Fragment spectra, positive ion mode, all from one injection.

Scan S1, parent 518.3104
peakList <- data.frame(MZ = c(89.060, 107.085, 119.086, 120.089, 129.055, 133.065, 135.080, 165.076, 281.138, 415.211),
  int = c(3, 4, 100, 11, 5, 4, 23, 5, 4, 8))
No confident match or formula. tR 5.8 min.

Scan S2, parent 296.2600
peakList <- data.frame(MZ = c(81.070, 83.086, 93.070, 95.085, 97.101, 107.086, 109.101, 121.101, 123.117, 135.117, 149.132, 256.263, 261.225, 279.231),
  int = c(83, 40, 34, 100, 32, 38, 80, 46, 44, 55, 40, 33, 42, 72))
Best ion formula, uncertain: C18H34NO2+. tR 5.9 min.
Annotated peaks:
- 81.070 C6H9+
- 83.086 C6H11+
- 93.070 C7H9+
- 95.085 C7H11+
- 97.101 C7H13+
- 107.086 C8H11+
- 109.101 C8H13+
- 149.132 C11H17+
- 279.231 C18H31O2+

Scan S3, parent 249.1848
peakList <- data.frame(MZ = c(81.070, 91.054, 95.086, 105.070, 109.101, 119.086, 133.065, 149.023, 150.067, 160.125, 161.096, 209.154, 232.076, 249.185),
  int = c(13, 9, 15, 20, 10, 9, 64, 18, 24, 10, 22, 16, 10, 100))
The ion is C16H25O2+. tR 5.9 min.
Annotated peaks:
- 81.070 C6H9+
- 91.054 C7H7+
- 95.086 C7H11+
- 105.070 C8H9+
- 109.101 C8H13+
- 119.086 C9H11+
- 133.065 C9H9O+
- 150.067 C9H10O2+•
- 160.125 C12H16+•
- 161.096 C11H13O+
- 209.154 C13H21O2+
- 249.185 precursor

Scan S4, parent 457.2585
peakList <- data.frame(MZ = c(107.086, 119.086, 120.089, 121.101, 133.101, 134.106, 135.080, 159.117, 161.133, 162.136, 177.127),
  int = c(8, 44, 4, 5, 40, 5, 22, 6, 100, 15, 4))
Best ion formula, uncertain: C27H37O6+. Another ion of the same compound would help confirm this. tR 5.9 min.
Annotated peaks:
- 107.086 C8H11+
- 119.086 C9H11+
- 133.101 C10H13+
- 135.080 C9H11O+
- 159.117 C12H15+
- 161.133 C12H17+

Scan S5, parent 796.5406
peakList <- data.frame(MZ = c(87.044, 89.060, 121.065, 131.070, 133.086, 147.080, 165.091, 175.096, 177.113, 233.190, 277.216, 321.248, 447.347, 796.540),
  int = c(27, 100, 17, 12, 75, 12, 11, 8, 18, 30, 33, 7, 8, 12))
Ion C40H78NO14+, likely [M+NH4]+ of C40H74O14; structure open. Class: Benzene and substituted derivatives. tR 5.9 min.
Structure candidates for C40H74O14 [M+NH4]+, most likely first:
- Triton X-100.13, CC(C)(C)CC(C)(C)c1ccc(OCCOCCOCCOCCOCCOCCOCCOCCOCCOCCOCCOCCOCCO)cc1 48%
- CCCCCCCCc1ccc(OCCOCCOCCOCCOCCOCCOCCOCCOCCOCCOCCOCCOCCO)cc1 15%
- not listed 37%
Annotated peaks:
- 87.044 C4H7O2+
- 89.060 C4H9O2+
- 121.065 C8H9O+
- 131.070 C6H11O3+
- 133.086 C6H13O3+
- 147.080 C10H11O+
- 165.091 C10H13O2+
- 175.096 C8H15O4+
- 177.113 C8H17O4+
- 233.190 C16H25O+
- 277.216 C18H29O2+
- 796.540 precursor

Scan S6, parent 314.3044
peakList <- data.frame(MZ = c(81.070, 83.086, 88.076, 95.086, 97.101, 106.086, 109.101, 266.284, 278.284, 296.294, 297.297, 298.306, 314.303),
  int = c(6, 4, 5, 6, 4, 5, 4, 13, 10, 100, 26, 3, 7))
Ion C19H40NO2+, likely [M+H]+ of C19H39NO2; structure open. tR 6.0 min.
Annotated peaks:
- 81.070 C6H9+
- 83.086 C6H11+
- 88.076 C4H10NO+
- 95.086 C7H11+
- 106.086 C4H12NO2+
- 266.284 C18H36N+
- 278.284 C19H36N+
- 296.294 C19H38NO+
- 314.303 precursor

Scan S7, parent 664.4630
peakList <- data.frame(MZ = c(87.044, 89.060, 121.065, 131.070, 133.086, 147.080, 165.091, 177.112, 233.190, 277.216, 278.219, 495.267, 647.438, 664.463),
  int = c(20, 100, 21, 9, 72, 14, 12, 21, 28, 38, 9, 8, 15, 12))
Ion C34H66NO11+, likely [M+NH4]+ of C34H62O11; structure open. tR 6.0 min.
Structure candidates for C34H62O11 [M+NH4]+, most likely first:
- Oxtoxynol-10, CC(C)(C)CC(C)(C)c1ccc(OCCOCCOCCOCCOCCOCCOCCOCCOCCOCCO)cc1 48%
- CCCCCCCCc1ccc(OCCOCCOCCOCCOCCOCCOCCOCCOCCOCCO)cc1 10%
- not listed 42%
Annotated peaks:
- 87.044 C4H7O2+
- 89.060 C4H9O2+
- 121.065 C8H9O+
- 131.070 C6H11O3+
- 133.086 C6H13O3+
- 147.080 C10H11O+
- 165.091 C10H13O2+
- 177.112 C8H17O4+
- 233.190 C16H25O+
- 277.216 C18H29O2+
- 647.438 C34H63O11+
- 664.463 precursor

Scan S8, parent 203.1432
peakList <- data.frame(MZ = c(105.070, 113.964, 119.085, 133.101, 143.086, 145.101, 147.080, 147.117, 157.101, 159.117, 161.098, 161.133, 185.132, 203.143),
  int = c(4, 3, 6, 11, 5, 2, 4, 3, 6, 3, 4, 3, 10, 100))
The ion is C14H19O+. tR 6.0 min.
Annotated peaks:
- 105.070 C8H9+
- 119.085 C9H11+
- 133.101 C10H13+
- 143.086 C11H11+
- 145.101 C11H13+
- 147.080 C10H11O+
- 147.117 C11H15+
- 157.101 C12H13+
- 159.117 C12H15+
- 161.133 C12H17+
- 185.132 C14H17+
- 203.143 precursor

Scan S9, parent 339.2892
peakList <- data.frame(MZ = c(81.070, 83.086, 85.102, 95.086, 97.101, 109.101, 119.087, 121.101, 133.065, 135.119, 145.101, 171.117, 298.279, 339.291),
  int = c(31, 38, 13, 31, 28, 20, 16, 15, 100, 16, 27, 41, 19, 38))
The ion is C21H39O3+. Possibly formed in the source. tR 6.0 min.
Annotated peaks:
- 81.070 C6H9+
- 83.086 C6H11+
- 85.102 C6H13+
- 95.086 C7H11+
- 97.101 C7H13+
- 109.101 C8H13+
- 133.065 C9H9O+
- 145.101 C11H13+
- 171.117 C13H15+
- 339.291 precursor

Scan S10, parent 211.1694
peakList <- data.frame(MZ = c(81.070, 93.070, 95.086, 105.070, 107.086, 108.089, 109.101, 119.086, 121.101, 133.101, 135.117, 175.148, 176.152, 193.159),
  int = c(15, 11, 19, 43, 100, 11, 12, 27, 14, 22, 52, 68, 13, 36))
Ion C13H23O2+, likely [M+H]+ of C13H22O2; structure open. tR 6.0 min.
Annotated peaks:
- 81.070 C6H9+
- 93.070 C7H9+
- 95.086 C7H11+
- 105.070 C8H9+
- 107.086 C8H11+
- 109.101 C8H13+
- 133.101 C10H13+
- 175.148 C13H19+
- 193.159 C13H21O+

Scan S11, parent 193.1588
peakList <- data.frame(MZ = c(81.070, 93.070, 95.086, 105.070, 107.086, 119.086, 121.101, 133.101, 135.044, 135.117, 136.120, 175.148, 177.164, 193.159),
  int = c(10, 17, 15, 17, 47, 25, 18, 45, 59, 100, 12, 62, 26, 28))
The ion is C13H21O+. May be an in-source fragment of S10. tR 6.0 min.
Annotated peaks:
- 81.070 C6H9+
- 93.070 C7H9+
- 95.086 C7H11+
- 105.070 C8H9+
- 107.086 C8H11+
- 119.086 C9H11+
- 133.101 C10H13+
- 175.148 C13H19+
- 193.159 precursor

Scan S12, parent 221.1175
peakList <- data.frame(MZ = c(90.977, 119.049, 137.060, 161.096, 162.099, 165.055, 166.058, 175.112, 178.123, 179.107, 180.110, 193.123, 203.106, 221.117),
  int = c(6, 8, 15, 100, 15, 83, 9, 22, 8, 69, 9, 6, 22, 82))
The ion is C13H17O3+. tR 6.1 min.
Annotated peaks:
- 119.049 C8H7O+
- 137.060 C8H9O2+
- 161.096 C11H13O+
- 165.055 C9H9O3+
- 175.112 C12H15O+
- 179.107 C11H15O2+
- 193.123 C12H17O2+
- 203.106 C13H15O2+
- 221.117 precursor

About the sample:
Organisms in the study include: Homo sapiens, Propionibacterium acnes
Acquired on: Q Exactive
Preparation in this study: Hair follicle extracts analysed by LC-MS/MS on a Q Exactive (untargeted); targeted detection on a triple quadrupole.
Material: hair follicle extract
Title: hair follicles propimycin detection
Keywords: skin, hair follicles, antibiotics, propimycin, cyclic peptide
